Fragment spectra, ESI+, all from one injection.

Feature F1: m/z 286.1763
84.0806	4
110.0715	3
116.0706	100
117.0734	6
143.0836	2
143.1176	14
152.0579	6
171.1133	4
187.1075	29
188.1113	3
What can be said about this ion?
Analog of Leucylproline (CC(C)CC(N)C(=O)N1CCCC1C(=O)O); mass difference +57.0215, +C2H3NO. That gives C13H23N3O4 ([M+H]+). The link is tentative. Retention time: 1.1 min.
Assigned peaks: 84.0806 C5H10N+; 110.0715 C5H8N3+; 116.0706 C5H10NO2+; 143.1176 C7H15N2O+; 187.1075 C8H15N2O3+ (loss of C5H9NO)

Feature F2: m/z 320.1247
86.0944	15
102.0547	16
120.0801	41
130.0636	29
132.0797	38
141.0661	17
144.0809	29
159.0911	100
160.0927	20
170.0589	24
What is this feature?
Likely formula C15H17N3O5 ([M+H]+, ion C15H18N3O5+). Likely class: Carboxylic acids and derivatives. (p = 0.91). Retention time: 1.7 min.
Assigned peaks: 102.0547 C4H8NO2+; 120.0801 C8H10N+; 141.0661 C6H9N2O2+; 144.0809 C10H10N+; 159.0911 C10H11N2+
Candidates for C15H17N3O5 [M+H]+, with the chance of each: Tryptophyl-Aspartate, NC(Cc1c[nH]c2ccccc12)C(=O)NC(CC(=O)O)C(=O)O (43%); aspartyltryptophan, NC(CC(=O)O)C(=O)NC(Cc1c[nH]c2ccccc12)C(=O)O (3%); other (54%)

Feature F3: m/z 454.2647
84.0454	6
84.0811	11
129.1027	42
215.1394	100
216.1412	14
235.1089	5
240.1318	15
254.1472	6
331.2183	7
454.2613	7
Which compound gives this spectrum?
Likely formula C21H35N5O6 ([M+H]+, ion C21H36N5O6+). Likely class: Polypeptides. (p = 0.92). Retention time: 1.9 min.
Assigned peaks: 84.0811 C5H10N+; 129.1027 C6H13N2O+; 215.1394 C10H19N2O3+; 235.1089 C12H15N2O3+; 454.2613 C21H36N5O6+ (precursor)
Candidates for C21H35N5O6 [M+H]+, with the chance of each: CC(C)C(NC(=O)C1CCCN1C(=O)C(CCCCN)NC(=O)C1CCC(=O)N1)C(=O)O (in silico) (22%); other (78%)

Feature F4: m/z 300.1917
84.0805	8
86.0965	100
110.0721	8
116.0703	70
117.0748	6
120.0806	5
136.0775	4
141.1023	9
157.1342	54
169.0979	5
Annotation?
Likely formula C14H25N3O4 ([M+H]+, ion C14H26N3O4+). Likely class: Carboxylic acids and derivatives. (p = 0.94). Retention time: 2.4 min.
Assigned peaks: 84.0805 C5H10N+; 86.0965 C5H12N+; 110.0721 C5H8N3+; 116.0703 C5H10NO2+; 120.0806 C8H10N+; 141.1023 C7H13N2O+; 157.1342 C8H17N2O+; 169.0979 C8H13N2O2+
Candidates for C14H25N3O4 [M+H]+, with the chance of each: Ala-Ile-Pro, CCC(C)C(NC(=O)C(C)N)C(=O)N1CCCC1C(=O)O (11%); Ala-Leu-Pro, CC(C)CC(NC(=O)C(C)N)C(=O)N1CCCC1C(=O)O (9%); other (80%)

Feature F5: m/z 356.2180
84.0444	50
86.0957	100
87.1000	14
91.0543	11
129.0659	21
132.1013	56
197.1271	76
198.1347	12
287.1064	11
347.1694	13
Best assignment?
The ion is C17H30N3O5+. (p = 0.91). Retention time: 2.9 min.
Assigned peaks: 84.0444 C4H6NO+; 86.0957 C5H12N+; 91.0543 C7H7+; 129.0659 C5H9N2O2+; 132.1013 C6H14NO2+

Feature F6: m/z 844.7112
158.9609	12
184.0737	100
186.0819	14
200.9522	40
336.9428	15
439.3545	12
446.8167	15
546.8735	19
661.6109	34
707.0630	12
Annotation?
Lipid: PC O-41:1 (C49H98NO7P, [M+H]+). Retention time: 6.5 min.
Assigned peaks: 184.0737 C5H15NO4P+; 661.6109 C43H81O4+

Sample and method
Source: Bacteroides fragilis
Acquired on: maXis
Medium: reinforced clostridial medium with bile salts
Material: bacterial culture
Time: 72 h anaerobic incubation
Strain: Bacteroides fragilis CL05T00C42
Method: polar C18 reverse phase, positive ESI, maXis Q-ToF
Extract: methanol
Title: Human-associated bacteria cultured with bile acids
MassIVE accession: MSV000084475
